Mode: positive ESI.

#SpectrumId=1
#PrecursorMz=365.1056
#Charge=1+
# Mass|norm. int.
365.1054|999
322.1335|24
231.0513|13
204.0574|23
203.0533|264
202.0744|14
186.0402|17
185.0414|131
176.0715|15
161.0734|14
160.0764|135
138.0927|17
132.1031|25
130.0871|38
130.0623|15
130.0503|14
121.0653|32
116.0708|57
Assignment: Composition C12H22NaO11+; not identified further. RT = 0.3 min.
Peaks:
365.1054: C12H22NaO11+ (precursor)
203.0533: C6H12NaO6+ (loss of C6H10O5)
185.0414: C6H10NaO5+ (loss of C6H12O6)
121.0653: C8H9O+

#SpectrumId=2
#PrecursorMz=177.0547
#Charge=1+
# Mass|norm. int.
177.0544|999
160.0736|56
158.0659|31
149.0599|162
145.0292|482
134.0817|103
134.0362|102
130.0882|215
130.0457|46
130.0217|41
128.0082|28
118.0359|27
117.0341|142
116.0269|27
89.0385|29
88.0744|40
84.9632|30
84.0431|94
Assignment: Ion C10H9O3+, likely [M+H]+ of C10H8O3; structure open. RT = 0.5 min.
Peaks:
177.0544: C10H9O3+ (precursor)
149.0599: C9H9O2+ (loss of CO)
145.0292: C9H5O2+ (loss of CH4O)
134.0362: C8H6O2+•
117.0341: C8H5O+ (loss of C2H4O2)
89.0385: C7H5+ (loss of C3H4O3)

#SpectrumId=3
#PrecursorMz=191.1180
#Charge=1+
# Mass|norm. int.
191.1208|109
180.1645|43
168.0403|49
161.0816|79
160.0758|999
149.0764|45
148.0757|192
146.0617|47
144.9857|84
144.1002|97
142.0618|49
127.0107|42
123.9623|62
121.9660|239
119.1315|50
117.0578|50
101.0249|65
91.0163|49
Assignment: Ion C11H15N2O+, likely [M+H]+ of C11H14N2O; structure open. Class: Indoles and derivatives. RT = 0.7 min.
Possible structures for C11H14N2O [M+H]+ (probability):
N-Methylserotonin, CNCCc1c[nH]c2ccc(O)cc12: 0.33
Norpsilocin, CNCCc1c[nH]c2cccc(O)c12: 0.21
not listed: 0.46
Peaks:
160.0758: C10H10NO+ (loss of CH5N)
148.0757: C9H10NO+ (loss of C2H5N)

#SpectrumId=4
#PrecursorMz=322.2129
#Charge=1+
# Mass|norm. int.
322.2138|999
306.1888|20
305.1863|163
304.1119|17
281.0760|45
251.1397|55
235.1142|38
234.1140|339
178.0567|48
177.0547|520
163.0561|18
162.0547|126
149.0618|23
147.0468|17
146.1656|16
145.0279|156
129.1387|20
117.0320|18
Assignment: Ion C17H28N3O3+, likely [M+H]+ of C17H27N3O3; structure open. RT = 1.2 min.
Possible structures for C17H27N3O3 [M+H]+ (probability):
COc1cc(C=CC(=O)NCCCNCCCCN)ccc1O (in silico): 0.18
COc1cc(C=CC(=O)NCCCCNCCCN)ccc1O: 0.15
not listed: 0.67
Peaks:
322.2138: C17H28N3O3+ (precursor)
305.1863: C17H25N2O3+ (loss of NH3)
251.1397: C13H19N2O3+ (loss of C4H9N)
177.0547: C10H9O3+ (loss of C7H19N3)
162.0547: C9H8NO2+ (loss of C8H20N2O)
145.0279: C9H5O2+ (loss of C8H23N3O)

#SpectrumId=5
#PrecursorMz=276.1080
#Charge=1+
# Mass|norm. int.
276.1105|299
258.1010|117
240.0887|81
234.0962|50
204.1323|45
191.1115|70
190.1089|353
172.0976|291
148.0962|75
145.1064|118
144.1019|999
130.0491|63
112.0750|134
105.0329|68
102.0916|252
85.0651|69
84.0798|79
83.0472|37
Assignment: Ion C11H18NO7+, likely [M+H]+ of C11H17NO7; structure open. Class: Carboxylic acids and derivatives. RT = 1.3 min.
Peaks:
276.1105: C11H18NO7+ (precursor)
234.0962: C9H16NO6+ (loss of C2H2O)
172.0976: C8H14NO3+ (loss of C3H4O4)
148.0962: C6H14NO3+ (loss of C5H4O4)
144.1019: C7H14NO2+ (loss of C4H4O5)
130.0491: C5H8NO3+ (loss of C6H10O4)
112.0750: C6H10NO+ (loss of C5H8O6)
105.0329: C7H5O+ (loss of C4H13NO6)
102.0916: C5H12NO+ (loss of C6H6O6)
85.0651: C5H9O+ (loss of C6H9NO6)
84.0798: C5H10N+ (loss of C6H8O7)

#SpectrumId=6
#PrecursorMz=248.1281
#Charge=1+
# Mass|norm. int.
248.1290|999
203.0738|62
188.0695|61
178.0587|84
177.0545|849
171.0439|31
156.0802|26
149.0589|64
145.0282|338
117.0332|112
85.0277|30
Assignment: Composition C14H18NO3+; not identified further. RT = 1.5 min.
Peaks:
248.1290: C14H18NO3+ (precursor)
188.0695: C11H10NO2+ (loss of C3H8O)
177.0545: C10H9O3+ (loss of C4H9N)
149.0589: C9H9O2+ (loss of C5H9NO)
145.0282: C9H5O2+ (loss of C5H13NO)
117.0332: C8H5O+ (loss of C6H13NO2)

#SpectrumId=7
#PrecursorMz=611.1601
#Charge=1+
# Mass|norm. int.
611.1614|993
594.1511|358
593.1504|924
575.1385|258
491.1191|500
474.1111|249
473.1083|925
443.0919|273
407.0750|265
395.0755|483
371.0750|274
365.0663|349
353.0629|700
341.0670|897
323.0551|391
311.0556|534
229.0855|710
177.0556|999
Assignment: Composition C27H31O16+; not identified further. RT = 1.6 min.
Peaks:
611.1614: C27H31O16+ (precursor)
593.1504: C27H29O15+ (loss of H2O)
575.1385: C27H27O14+ (loss of 2 H2O)
491.1191: C23H23O12+ (loss of C4H8O4)
473.1083: C23H21O11+ (loss of C4H10O5)
371.0750: C19H15O8+
341.0670: C18H13O7+
323.0551: C18H11O6+
311.0556: C17H11O6+
229.0855: C14H13O3+
177.0556: C10H9O3+

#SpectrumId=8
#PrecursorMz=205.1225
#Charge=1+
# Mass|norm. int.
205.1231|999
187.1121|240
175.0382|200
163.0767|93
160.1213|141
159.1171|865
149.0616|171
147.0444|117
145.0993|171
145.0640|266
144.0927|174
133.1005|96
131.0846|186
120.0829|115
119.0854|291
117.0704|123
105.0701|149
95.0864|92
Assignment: Composition C13H17O2+; not identified further. RT = 1.8 min.
Peaks:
205.1231: C13H17O2+ (precursor)
187.1121: C13H15O+ (loss of H2O)
159.1171: C12H15+ (loss of CH2O2)
147.0444: C9H7O2+ (loss of C4H10)
145.0640: C10H9O+ (loss of C3H8O)
144.0927: C11H12+•
133.1005: C10H13+ (loss of C3H4O2)
131.0846: C10H11+ (loss of C3H6O2)
119.0854: C9H11+ (loss of C4H6O2)
117.0704: C9H9+ (loss of C4H8O2)
105.0701: C8H9+ (loss of C5H8O2)
95.0864: C7H11+ (loss of C6H6O2)

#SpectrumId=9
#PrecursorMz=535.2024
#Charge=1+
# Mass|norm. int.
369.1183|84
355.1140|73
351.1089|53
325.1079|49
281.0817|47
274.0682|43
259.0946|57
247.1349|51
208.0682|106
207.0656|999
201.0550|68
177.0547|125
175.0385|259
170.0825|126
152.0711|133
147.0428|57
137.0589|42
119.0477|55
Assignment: Ion C23H35O14+, likely [M+H]+ of C23H34O14; structure open. RT = 2.0 min.
Possible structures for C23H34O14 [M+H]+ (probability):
COc1cc(C=CC(=O)OCC2OC(OCC(O)C(O)C(O)C(C)O)C(O)C(O)C2O)cc(OC)c1O (in silico): 0.20
not listed: 0.80
Peaks:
369.1183: C17H21O9+ (loss of C6H14O5)
281.0817: C17H13O4+
207.0656: C11H11O4+
201.0550: C12H9O3+
177.0547: C10H9O3+
175.0385: C10H7O3+
137.0589: C8H9O2+

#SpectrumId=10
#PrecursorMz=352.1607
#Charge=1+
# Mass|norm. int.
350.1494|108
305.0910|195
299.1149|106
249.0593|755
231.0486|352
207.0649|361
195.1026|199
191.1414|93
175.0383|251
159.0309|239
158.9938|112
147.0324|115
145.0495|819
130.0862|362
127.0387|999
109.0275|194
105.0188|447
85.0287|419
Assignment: Composition C14H26NO9+; not identified further. RT = 2.0 min.
Peaks:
249.0593: C9H13O8+ (loss of C5H13NO)
207.0649: C11H11O4+ (loss of C3H15NO5)
195.1026: C11H15O3+ (loss of C3H11NO6)
175.0383: C10H7O3+ (loss of C4H19NO6)
159.0309: C9H5NO2+•
145.0495: C6H9O4+
127.0387: C6H7O3+
109.0275: C6H5O2+
105.0188: C3H5O4+
85.0287: C4H5O2+

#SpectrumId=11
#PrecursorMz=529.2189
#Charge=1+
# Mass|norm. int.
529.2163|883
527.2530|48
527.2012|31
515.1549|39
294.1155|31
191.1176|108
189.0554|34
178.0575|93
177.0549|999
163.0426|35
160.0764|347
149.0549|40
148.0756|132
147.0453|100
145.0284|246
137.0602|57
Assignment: Ion C27H33N2O9+, likely [M+H]+ of C27H32N2O9; structure open. RT = 2.4 min.
Peaks:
529.2163: C27H33N2O9+ (precursor)
191.1176: C11H15N2O+
177.0549: C10H9O3+
160.0764: C10H10NO+
149.0549: C4H9N2O4+
148.0756: C9H10NO+
145.0284: C9H5O2+
137.0602: C8H9O2+

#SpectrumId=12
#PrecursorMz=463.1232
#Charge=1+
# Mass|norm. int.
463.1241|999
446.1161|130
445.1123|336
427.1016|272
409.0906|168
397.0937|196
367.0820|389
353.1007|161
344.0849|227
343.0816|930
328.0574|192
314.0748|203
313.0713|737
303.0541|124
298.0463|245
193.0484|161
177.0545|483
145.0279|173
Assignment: Composition C22H23O11+; not identified further. RT = 2.5 min.
Peaks:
463.1241: C22H23O11+ (precursor)
445.1123: C22H21O10+ (loss of H2O)
427.1016: C22H19O9+ (loss of 2 H2O)
409.0906: C22H17O8+ (loss of 3 H2O)
397.0937: C21H17O8+ (loss of CH6O3)
367.0820: C20H15O7+ (loss of C2H8O4)
353.1007: C20H17O6+ (loss of C2H6O5)
343.0816: C18H15O7+ (loss of C4H8O4)
328.0574: C17H12O7+•
313.0713: C17H13O6+ (loss of C5H10O5)
298.0463: C16H10O6+•
193.0484: C10H9O4+
177.0545: C10H9O3+
145.0279: C9H5O2+

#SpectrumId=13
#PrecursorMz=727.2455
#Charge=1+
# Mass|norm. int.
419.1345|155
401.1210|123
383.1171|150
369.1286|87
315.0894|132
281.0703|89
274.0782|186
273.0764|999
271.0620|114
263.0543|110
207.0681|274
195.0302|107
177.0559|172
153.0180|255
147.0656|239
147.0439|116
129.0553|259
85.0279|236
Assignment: Ion C33H43O18+, likely [M+H]+ of C33H42O18; structure open. RT = 2.7 min.
Possible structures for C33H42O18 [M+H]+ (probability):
Naringin 6''-rhamnoside, CC1OC(OCC2OC(Oc3cc(O)c4c(c3)OC(c3ccc(O)cc3)CC4=O)C(OC3OC(C)C(O)C(O)C3O)C(O)C2O)C(O)C(O)C1O: 0.16
CC1OC(OC2C(OC3C(Oc4cc(O)c5c(c4)OC(c4ccc(O)cc4)CC5=O)OC(CO)C(O)C3O)OC(C)C(O)C2O)C(O)C(O)C1O (in silico): 0.04
not listed: 0.80
Peaks:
419.1345: C21H23O9+
401.1210: C21H21O8+
383.1171: C14H23O12+
369.1286: C28H17O+
273.0764: C15H13O5+
263.0543: C13H11O6+
153.0180: C7H5O4+
147.0656: C6H11O4+
147.0439: C9H7O2+
129.0553: C6H9O3+
85.0279: C4H5O2+

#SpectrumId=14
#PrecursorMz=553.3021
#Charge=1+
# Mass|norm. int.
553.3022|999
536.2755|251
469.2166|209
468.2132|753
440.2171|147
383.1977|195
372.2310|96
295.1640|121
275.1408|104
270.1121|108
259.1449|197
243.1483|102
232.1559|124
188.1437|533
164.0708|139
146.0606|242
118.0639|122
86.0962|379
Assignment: Ion C30H41N4O6+, likely [M+H]+ of C30H40N4O6; structure open. RT = 2.7 min.
Peaks:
553.3022: C30H41N4O6+ (precursor)
536.2755: C30H38N3O6+ (loss of NH3)
468.2132: C25H30N3O6+ (loss of C5H11N)
440.2171: C24H30N3O5+ (loss of C6H11NO)
383.1977: C22H27N2O4+ (loss of C8H14N2O2)
372.2310: C26H30NO+ (loss of C4H11N3O5)
295.1640: C15H23N2O4+
275.1408: C18H17N3+•
270.1121: C16H16NO3+
259.1449: C15H19N2O2+
243.1483: C15H19N2O+
232.1559: C14H20N2O+•
188.1437: C13H18N+
164.0708: C9H10NO2+
146.0606: C9H8NO+
86.0962: C5H12N+

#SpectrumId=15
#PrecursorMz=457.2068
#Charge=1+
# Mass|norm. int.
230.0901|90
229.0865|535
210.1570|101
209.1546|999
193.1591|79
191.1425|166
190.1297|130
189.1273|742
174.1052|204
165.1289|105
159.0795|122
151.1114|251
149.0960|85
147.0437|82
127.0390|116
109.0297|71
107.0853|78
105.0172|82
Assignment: Ion C22H33O10+, likely [M+H]+ of C22H32O10; structure open. RT = 3.0 min.
Possible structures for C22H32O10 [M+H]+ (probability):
CC1=CC(=O)CC(C)(C)C1C=CC(C)OC1OC(COC(=O)CC(=O)O)C(O)C(O)C1O (in silico): 0.19
not listed: 0.81
Peaks:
229.0865: C14H13O3+
209.1546: C13H21O2+
193.1591: C13H21O+
191.1425: C13H19O+
189.1273: C13H17O+
159.0795: C11H11O+
151.1114: C10H15O+
149.0960: C10H13O+
147.0437: C9H7O2+
127.0390: C6H7O3+
107.0853: C8H11+

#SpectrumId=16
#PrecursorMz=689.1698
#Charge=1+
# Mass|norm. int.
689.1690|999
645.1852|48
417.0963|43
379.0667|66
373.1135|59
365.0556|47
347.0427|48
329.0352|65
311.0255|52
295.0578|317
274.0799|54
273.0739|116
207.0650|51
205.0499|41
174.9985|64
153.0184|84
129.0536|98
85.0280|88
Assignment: Ion C30H34NaO17+, likely [M+Na]+ of C30H34O17; structure open. RT = 3.1 min.
Possible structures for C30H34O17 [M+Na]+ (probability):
6''-O-Malonylnaringin, CC1OC(OC2C(Oc3cc(O)c4c(c3)OC(c3ccc(O)cc3)CC4=O)OC(COC(=O)CC(=O)O)C(O)C2O)C(O)C(O)C1O: 0.44
not listed: 0.56
Peaks:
689.1690: C30H34NaO17+ (precursor)
417.0963: C22H18NaO7+
379.0667: C17H15O10+
373.1135: C16H21O10+
347.0427: C7H16NaO14+
311.0255: C9H11O12+
295.0578: C15H12NaO5+
273.0739: C13H14NaO5+
207.0650: C11H11O4+
205.0499: C11H9O4+
153.0184: C7H5O4+
129.0536: C6H9O3+
85.0280: C4H5O2+

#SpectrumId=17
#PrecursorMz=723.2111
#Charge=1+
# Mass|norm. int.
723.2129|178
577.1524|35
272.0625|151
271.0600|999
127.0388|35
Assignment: Ion C33H39O18+, likely [M+H]+ of C33H38O18; structure open. Class: Flavonoids. RT = 3.2 min.
Possible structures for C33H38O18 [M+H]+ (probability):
CC1OC(OC2C(Oc3cc(O)c4c(=O)cc(-c5ccc(O)cc5)oc4c3)OC(COC(=O)CC(C)(O)CC(=O)O)C(O)C2O)C(O)C(O)C1O: 0.30
not listed: 0.70
Peaks:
723.2129: C33H39O18+ (precursor)
271.0600: C15H11O5+

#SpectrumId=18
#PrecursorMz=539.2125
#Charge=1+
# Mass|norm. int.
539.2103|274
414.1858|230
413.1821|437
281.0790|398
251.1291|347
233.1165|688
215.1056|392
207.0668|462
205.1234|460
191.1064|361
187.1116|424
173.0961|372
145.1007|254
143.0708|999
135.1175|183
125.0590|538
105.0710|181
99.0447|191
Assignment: Composition C26H35O12+; not identified further. RT = 3.2 min.
Peaks:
539.2103: C26H35O12+ (precursor)
413.1821: C20H29O9+ (loss of C6H6O3)
251.1291: C14H19O4+
233.1165: C14H17O3+
215.1056: C14H15O2+
205.1234: C13H17O2+
191.1064: C12H15O2+
187.1116: C13H15O+
173.0961: C12H13O+
145.1007: C11H13+
143.0708: C7H11O3+
135.1175: C10H15+
125.0590: C7H9O2+
99.0447: C5H7O2+

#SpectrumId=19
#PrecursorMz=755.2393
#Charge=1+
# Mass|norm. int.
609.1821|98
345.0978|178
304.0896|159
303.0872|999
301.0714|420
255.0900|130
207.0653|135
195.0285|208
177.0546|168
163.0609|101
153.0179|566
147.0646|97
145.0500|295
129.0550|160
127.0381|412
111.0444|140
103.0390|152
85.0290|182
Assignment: [M+H]+ of C34H42O19; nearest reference C(C(=O)OCC1OC(Oc2cc(O)c3c(c2)OC(c2ccc(O)c(OC)c2)CC3=O)C(OC2OC(C)C(O)C(O)C2O)C(O)C1O)C(C)(O)CC(=O)O, or a close isomer. RT = 3.3 min.
Peaks:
609.1821: C28H33O15+ (loss of C6H10O4)
345.0978: C18H17O7+
303.0872: C16H15O6+
195.0285: C9H7O5+
177.0546: C10H9O3+
163.0609: C6H11O5+
153.0179: C7H5O4+
147.0646: C6H11O4+
145.0500: C6H9O4+
129.0550: C6H9O3+
127.0381: C6H7O3+
111.0444: C6H7O2+
103.0390: C4H7O3+
85.0290: C4H5O2+

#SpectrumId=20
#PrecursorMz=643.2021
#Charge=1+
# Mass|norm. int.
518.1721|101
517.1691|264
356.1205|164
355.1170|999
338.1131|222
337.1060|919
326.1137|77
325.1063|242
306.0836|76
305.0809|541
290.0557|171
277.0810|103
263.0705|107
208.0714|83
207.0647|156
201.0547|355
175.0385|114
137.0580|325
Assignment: Composition C32H35O14+; not identified further. RT = 3.3 min.
Peaks:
517.1691: C26H29O11+ (loss of C6H6O3)
355.1170: C20H19O6+
338.1131: C20H18O5+•
337.1060: C20H17O5+
325.1063: C19H17O5+
305.0809: C19H13O4+
290.0557: C18H10O4+•
263.0705: C17H11O3+
207.0647: C11H11O4+
201.0547: C12H9O3+
175.0385: C10H7O3+

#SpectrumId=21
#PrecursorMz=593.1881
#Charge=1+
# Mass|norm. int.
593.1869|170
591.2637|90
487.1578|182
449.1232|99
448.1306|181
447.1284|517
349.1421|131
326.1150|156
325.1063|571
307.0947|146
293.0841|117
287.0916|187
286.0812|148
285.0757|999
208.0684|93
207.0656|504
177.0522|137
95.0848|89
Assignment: Composition C28H33O14+; not identified further. RT = 3.5 min.
Peaks:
593.1869: C28H33O14+ (precursor)
487.1578: C25H27O10+ (loss of C3H6O4)
449.1232: C25H21O8+ (loss of C3H12O6)
447.1284: C22H23O10+ (loss of C6H10O4)
349.1421: C22H21O4+
326.1150: C19H18O5+•
325.1063: C19H17O5+
307.0947: C19H15O4+
287.0916: C16H15O5+
285.0757: C16H13O5+
207.0656: C11H11O4+
95.0848: C7H11+

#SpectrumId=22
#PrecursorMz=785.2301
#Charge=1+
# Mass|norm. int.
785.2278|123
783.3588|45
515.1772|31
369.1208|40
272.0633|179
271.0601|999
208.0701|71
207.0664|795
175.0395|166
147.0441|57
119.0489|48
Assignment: Ion C38H41O18+, likely [M+H]+ of C38H40O18; structure open. RT = 3.6 min.
Possible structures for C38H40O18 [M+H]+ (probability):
COc1cc(C=CC(=O)OC2C(Oc3cc(O)c4c(=O)cc(-c5ccc(O)cc5)oc4c3)OC(COC3OC(C)C(O)C(O)C3O)C(O)C2O)cc(OC)c1O (in silico): 0.12
COc1cc(C=CC(=O)OCC2OC(Oc3cc(O)c4c(=O)cc(-c5ccc(O)cc5)oc4c3)C(OC3OC(C)C(O)C(O)C3O)C(O)C2O)cc(OC)c1O (in silico): 0.10
not listed: 0.78
Peaks:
785.2278: C38H41O18+ (precursor)
271.0601: C15H11O5+
175.0395: C10H7O3+
147.0441: C9H7O2+
119.0489: C8H7O+

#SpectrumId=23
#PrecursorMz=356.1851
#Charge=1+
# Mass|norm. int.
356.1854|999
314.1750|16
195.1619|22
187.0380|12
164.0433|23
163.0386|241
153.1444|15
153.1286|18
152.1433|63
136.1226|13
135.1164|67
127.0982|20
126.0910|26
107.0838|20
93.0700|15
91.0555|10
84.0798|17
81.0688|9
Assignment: Composition C21H26NO4+; not identified further. RT = 3.8 min.
Peaks:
356.1854: C21H26NO4+ (precursor)
314.1750: C19H24NO3+ (loss of C2H2O)
187.0380: C11H7O3+ (loss of C10H19NO)
163.0386: C9H7O3+ (loss of C12H19NO)
152.1433: C10H18N+
135.1164: C10H15+
126.0910: C7H12NO+
93.0700: C7H9+
84.0798: C5H10N+

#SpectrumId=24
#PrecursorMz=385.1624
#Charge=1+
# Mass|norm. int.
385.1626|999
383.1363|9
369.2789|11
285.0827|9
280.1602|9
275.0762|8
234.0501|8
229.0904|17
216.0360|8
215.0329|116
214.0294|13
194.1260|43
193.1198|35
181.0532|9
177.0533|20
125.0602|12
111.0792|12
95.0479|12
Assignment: Composition C20H26NaO6+; not identified further. RT = 4.1 min.
Peaks:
385.1626: C20H26NaO6+ (precursor)
215.0329: C12H7O4+ (loss of C8H19NaO2)
193.1198: C10H18NaO2+ (loss of C10H8O4)
125.0602: C7H9O2+

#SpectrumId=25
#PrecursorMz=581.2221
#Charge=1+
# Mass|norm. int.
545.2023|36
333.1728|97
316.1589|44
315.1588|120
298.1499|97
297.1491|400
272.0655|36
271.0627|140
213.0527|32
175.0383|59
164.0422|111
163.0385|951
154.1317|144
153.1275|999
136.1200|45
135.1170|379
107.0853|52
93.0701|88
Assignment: Ion C28H37O13+, likely [M+H]+ of C28H36O13; structure open. RT = 4.1 min.
Peaks:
315.1588: C19H23O4+
297.1491: C19H21O3+
175.0383: C10H7O3+
163.0385: C9H7O3+
153.1275: C10H17O+
135.1170: C10H15+
107.0853: C8H11+
93.0701: C7H9+

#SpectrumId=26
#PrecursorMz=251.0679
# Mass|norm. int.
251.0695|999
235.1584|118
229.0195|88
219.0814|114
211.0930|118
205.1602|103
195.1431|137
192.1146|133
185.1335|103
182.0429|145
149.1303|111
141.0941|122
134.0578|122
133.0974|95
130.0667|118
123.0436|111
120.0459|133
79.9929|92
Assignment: Unknown. RT = 4.1 min

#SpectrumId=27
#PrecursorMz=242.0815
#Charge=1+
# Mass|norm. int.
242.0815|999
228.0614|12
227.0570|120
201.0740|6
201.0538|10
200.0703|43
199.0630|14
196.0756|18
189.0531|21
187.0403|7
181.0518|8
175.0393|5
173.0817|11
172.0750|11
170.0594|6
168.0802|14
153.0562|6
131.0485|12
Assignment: Composition C14H12NO3+; not identified further. RT = 4.2 min.
Peaks:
242.0815: C14H12NO3+ (precursor)
227.0570: C13H9NO3+•
201.0538: C12H9O3+ (loss of C2H3N)
200.0703: C12H10NO2+ (loss of C2H2O)
199.0630: C12H9NO2+•
196.0756: C13H10NO+ (loss of CH2O2)
175.0393: C10H7O3+ (loss of C4H5N)
172.0750: C11H10NO+ (loss of C3H2O2)
170.0594: C11H8NO+ (loss of C3H4O2)
168.0802: C12H10N+ (loss of C2H2O3)
131.0485: C9H7O+ (loss of C5H5NO2)

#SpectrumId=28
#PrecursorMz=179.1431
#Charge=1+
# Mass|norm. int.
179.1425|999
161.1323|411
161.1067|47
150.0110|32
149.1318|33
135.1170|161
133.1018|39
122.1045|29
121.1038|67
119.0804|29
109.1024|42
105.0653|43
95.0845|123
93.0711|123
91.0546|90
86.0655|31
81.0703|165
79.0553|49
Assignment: Composition C12H19O+; not identified further. RT = 4.3 min.
Possible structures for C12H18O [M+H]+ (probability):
2-(cyclohexen-1-yl)cyclohexan-1-one, O=C1CCCCC1C1=CCCCC1: 0.10
3-(4-prop-1-en-2-ylcyclohexen-1-yl)propanal, C=C(C)C1CC=C(CCC=O)CC1: 0.06
4,10-dimethyl-11-oxatricyclo[6.2.1.01,5]undec-4-ene, CC1=C2CCC3CC(C)C2(CC1)O3: 0.03
not listed: 0.81
Peaks:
179.1425: C12H19O+ (precursor)
161.1323: C12H17+ (loss of H2O)
149.1318: C11H17+ (loss of CH2O)
135.1170: C10H15+ (loss of C2H4O)
133.1018: C10H13+ (loss of C2H6O)
95.0845: C7H11+ (loss of C5H8O)
91.0546: C7H7+ (loss of C5H12O)
81.0703: C6H9+ (loss of C6H10O)

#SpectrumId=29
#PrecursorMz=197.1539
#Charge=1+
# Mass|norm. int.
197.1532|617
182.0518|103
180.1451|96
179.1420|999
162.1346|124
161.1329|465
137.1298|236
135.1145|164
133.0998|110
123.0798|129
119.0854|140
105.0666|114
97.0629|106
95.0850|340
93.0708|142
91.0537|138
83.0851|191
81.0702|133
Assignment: Composition C12H21O2+; not identified further. RT = 4.3 min.
Peaks:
197.1532: C12H21O2+ (precursor)
179.1420: C12H19O+ (loss of H2O)
161.1329: C12H17+ (loss of 2 H2O)
123.0798: C8H11O+ (loss of C4H10O)
119.0854: C9H11+ (loss of C3H10O2)
95.0850: C7H11+ (loss of C5H10O2)
91.0537: C7H7+ (loss of C5H14O2)
83.0851: C6H11+ (loss of C6H10O2)
81.0702: C6H9+ (loss of C6H12O2)

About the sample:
Organism: Citrus sinensis
Mass spectrometer: maXis 4G
Preparation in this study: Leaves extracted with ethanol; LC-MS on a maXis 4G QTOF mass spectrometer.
Run details: method: maXis 4G LC-MS; extract: ethanol; material: leaf
Title: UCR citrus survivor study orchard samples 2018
